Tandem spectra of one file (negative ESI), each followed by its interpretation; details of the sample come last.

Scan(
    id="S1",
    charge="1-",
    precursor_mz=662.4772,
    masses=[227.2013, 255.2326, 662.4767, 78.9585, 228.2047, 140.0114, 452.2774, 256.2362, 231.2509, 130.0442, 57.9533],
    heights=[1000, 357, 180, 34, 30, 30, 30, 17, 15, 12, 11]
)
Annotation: [M-H]- of PE 14:0_16:0, C35H70NO8P (rule-based lipid annotation). Branching and the place of the chain on the backbone are not determined. It comes off at 1.9 min. Energy setting: 35.
Peak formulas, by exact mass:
m/z 662.4767 C35H69NO8P- precursor
m/z 255.2326 C16H31O2-
m/z 227.2013 C14H27O2-

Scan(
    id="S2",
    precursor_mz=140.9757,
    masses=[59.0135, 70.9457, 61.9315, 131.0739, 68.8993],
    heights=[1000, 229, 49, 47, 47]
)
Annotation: No annotation. It comes off at 1.9 min. Energy setting: 35.

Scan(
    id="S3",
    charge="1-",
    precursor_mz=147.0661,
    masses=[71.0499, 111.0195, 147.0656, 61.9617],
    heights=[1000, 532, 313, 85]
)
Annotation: Ion formula C6H11O4-; adduct and structure open. It comes off at 1.9 min. Energy setting: 35.
Peak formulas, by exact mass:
m/z 147.0656 C6H11O4- precursor
m/z 71.0499 C4H7O- loss of C2H4O3

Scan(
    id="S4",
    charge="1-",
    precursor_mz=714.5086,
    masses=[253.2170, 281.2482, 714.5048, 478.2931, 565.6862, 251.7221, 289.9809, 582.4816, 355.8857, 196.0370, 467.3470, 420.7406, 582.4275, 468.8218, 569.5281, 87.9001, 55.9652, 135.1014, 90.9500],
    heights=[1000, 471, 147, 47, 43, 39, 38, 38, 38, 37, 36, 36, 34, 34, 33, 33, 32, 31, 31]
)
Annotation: Fragments are those of a phosphatidylethanolamine. Mass fits PE 16:1_18:1, C39H74NO8P, as [M-H]-. It comes off at 1.9 min. Energy setting: 35.
Peak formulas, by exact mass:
m/z 714.5048 C39H73NO8P- precursor
m/z 478.2931 C23H45NO7P-
m/z 281.2482 C18H33O2-
m/z 253.2170 C16H29O2-

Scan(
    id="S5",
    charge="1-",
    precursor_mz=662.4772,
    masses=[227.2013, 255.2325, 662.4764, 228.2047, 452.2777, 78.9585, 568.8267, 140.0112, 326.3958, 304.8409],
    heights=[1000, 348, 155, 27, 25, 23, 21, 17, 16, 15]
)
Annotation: Head-group and chain ions give phosphatidylethanolamine: PE 14:0_16:0, C35H70NO8P, [M-H]-. It comes off at 2.0 min. Energy setting: 35.
Peak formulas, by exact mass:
m/z 662.4764 C35H69NO8P- precursor
m/z 255.2325 C16H31O2-
m/z 227.2013 C14H27O2-

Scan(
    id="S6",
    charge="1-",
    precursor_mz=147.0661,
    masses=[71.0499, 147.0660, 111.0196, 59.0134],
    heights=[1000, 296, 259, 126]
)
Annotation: Ion formula C6H11O4-; adduct and structure open. It comes off at 2.0 min. Energy setting: 35.
Peak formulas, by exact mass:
m/z 147.0660 C6H11O4- precursor
m/z 71.0499 C4H7O- loss of C2H4O3
m/z 59.0134 C2H3O2- loss of C4H8O2

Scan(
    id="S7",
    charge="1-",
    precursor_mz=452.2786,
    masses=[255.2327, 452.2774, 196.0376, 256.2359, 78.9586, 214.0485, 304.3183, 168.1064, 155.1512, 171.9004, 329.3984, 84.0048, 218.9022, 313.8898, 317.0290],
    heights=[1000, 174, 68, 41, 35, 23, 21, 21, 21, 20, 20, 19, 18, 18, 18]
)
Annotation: Level 3: LPE 16:0 | C21H44NO7P | [M-H]-. It comes off at 2.0 min. Energy setting: 35.
Peak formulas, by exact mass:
m/z 452.2774 C21H43NO7P- precursor
m/z 255.2327 C16H31O2-
m/z 196.0376 C5H11NO5P-

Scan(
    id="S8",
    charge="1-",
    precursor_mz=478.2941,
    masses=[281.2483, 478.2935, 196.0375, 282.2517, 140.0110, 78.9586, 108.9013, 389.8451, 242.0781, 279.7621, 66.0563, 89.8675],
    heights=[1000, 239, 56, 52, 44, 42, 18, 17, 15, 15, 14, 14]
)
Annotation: Level 3: LPE 18:1 | C23H46NO7P | [M-H]-. The chain is known only by its carbons and double bonds. It comes off at 2.0 min. Energy setting: 35.
Peak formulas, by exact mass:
m/z 478.2935 C23H45NO7P- precursor
m/z 281.2483 C18H33O2-
m/z 196.0375 C5H11NO5P-
m/z 140.0110 C2H7NO4P-
m/z 78.9586 O3P-

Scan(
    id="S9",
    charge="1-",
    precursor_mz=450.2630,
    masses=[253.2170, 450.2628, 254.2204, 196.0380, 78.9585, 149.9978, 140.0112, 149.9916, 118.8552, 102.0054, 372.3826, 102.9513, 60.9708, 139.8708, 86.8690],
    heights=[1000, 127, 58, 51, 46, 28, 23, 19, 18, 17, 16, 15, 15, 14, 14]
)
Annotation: lysophosphatidylethanolamine; LPE 16:1; C21H42NO7P; [M-H]-. It comes off at 2.0 min. Energy setting: 35.
Peak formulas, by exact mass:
m/z 450.2628 C21H41NO7P- precursor
m/z 253.2170 C16H29O2-
m/z 196.0380 C5H11NO5P-
m/z 78.9585 O3P-

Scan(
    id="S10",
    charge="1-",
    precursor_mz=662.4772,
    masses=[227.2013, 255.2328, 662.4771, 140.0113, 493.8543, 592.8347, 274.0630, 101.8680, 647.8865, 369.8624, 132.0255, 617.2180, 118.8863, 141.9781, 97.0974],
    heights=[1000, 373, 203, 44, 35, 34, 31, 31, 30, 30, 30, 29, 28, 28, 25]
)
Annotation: [M-H]- of PE 14:0_16:0, C35H70NO8P (rule-based lipid annotation). It comes off at 2.1 min. Energy setting: 35.
Peak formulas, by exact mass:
m/z 662.4771 C35H69NO8P- precursor
m/z 255.2328 C16H31O2-
m/z 227.2013 C14H27O2-
m/z 140.0113 C2H7NO4P-

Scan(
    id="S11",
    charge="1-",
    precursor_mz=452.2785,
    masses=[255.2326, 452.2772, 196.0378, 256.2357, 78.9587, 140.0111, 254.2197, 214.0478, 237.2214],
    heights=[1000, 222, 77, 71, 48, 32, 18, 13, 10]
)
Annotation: Level 3: LPE 16:0 | C21H44NO7P | [M-H]-. The spectrum gives chain length, not branching or attachment site. It comes off at 2.1 min. Energy setting: 35.
Peak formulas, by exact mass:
m/z 452.2772 C21H43NO7P- precursor
m/z 255.2326 C16H31O2-
m/z 196.0378 C5H11NO5P-
m/z 78.9587 O3P-

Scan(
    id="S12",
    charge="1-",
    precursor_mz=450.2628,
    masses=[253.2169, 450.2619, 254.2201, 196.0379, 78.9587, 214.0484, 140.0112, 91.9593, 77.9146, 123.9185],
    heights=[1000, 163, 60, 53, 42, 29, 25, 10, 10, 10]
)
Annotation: lysophosphatidylethanolamine; LPE 16:1; C21H42NO7P; [M-H]-. Double-bond position and branching are not determined. It comes off at 2.1 min. Energy setting: 35.
Peak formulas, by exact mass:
m/z 450.2619 C21H41NO7P- precursor
m/z 253.2169 C16H29O2-
m/z 196.0379 C5H11NO5P-
m/z 78.9587 O3P-

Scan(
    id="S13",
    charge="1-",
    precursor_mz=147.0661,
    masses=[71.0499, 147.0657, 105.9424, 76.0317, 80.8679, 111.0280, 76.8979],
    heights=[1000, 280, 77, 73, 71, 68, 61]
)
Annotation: Ion formula C6H11O4-; adduct and structure open. It comes off at 2.1 min. Energy setting: 35.
Peak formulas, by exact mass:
m/z 147.0657 C6H11O4- precursor
m/z 71.0499 C4H7O- loss of C2H4O3

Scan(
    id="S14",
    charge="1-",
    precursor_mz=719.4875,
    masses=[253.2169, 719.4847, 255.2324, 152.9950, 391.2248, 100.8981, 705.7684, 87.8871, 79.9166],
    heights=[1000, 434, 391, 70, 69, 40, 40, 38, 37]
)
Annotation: Head-group and chain ions give phosphatidylglycerol (or its isomer BMP): PG 16:0_16:1, C38H73O10P, [M-H]-. It comes off at 2.1 min. Energy setting: 35.
Peak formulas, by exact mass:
m/z 719.4847 C38H72O10P- precursor
m/z 391.2248 C19H36O6P-
m/z 255.2324 C16H31O2-
m/z 253.2169 C16H29O2-
m/z 152.9950 C3H6O5P-

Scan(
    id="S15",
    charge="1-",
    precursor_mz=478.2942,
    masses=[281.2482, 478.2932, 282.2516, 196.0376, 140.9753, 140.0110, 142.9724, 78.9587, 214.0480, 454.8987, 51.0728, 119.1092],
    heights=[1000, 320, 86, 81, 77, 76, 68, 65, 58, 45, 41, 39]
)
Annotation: lysophosphatidylethanolamine; LPE 18:1; C23H46NO7P; [M-H]-. The chain is known only by its carbons and double bonds. It comes off at 2.2 min. Energy setting: 35.
Peak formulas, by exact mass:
m/z 478.2932 C23H45NO7P- precursor
m/z 281.2482 C18H33O2-
m/z 214.0480 C5H13NO6P-
m/z 196.0376 C5H11NO5P-
m/z 140.0110 C2H7NO4P-
m/z 78.9587 O3P-

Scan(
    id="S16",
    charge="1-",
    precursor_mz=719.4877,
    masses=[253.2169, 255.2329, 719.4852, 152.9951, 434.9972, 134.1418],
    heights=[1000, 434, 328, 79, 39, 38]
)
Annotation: [M-H]- of PG 16:0_16:1, C38H73O10P (rule-based lipid annotation). It comes off at 2.2 min. Energy setting: 35.
Peak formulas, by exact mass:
m/z 719.4852 C38H72O10P- precursor
m/z 255.2329 C16H31O2-
m/z 253.2169 C16H29O2-
m/z 152.9951 C3H6O5P-

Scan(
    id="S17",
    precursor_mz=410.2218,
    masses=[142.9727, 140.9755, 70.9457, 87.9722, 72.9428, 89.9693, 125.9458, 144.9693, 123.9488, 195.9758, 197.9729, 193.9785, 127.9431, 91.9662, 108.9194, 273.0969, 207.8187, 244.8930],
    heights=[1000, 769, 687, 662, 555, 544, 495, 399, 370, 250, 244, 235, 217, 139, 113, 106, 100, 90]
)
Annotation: No confident match or formula. It comes off at 2.2 min. Energy setting: 35.

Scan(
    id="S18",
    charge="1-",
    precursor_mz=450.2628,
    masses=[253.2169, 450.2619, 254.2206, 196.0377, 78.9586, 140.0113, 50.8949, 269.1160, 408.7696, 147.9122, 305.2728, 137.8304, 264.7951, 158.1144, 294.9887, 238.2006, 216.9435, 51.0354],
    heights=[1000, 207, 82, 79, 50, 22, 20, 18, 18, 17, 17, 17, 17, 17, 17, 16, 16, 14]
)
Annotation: Fragments are those of a lysophosphatidylethanolamine. Mass fits LPE 16:1, C21H42NO7P, as [M-H]-. Double-bond position and branching are not determined. It comes off at 2.3 min. Energy setting: 35.
Peak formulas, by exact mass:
m/z 450.2619 C21H41NO7P- precursor
m/z 253.2169 C16H29O2-
m/z 196.0377 C5H11NO5P-
m/z 78.9586 O3P-

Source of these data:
Organism or sample type: Vibrio cholerae
Mass spectrometer: Thermo Fusion Orbitrap
Material: bacterial cells
Method: hilic neg
Strain: N16961 background
This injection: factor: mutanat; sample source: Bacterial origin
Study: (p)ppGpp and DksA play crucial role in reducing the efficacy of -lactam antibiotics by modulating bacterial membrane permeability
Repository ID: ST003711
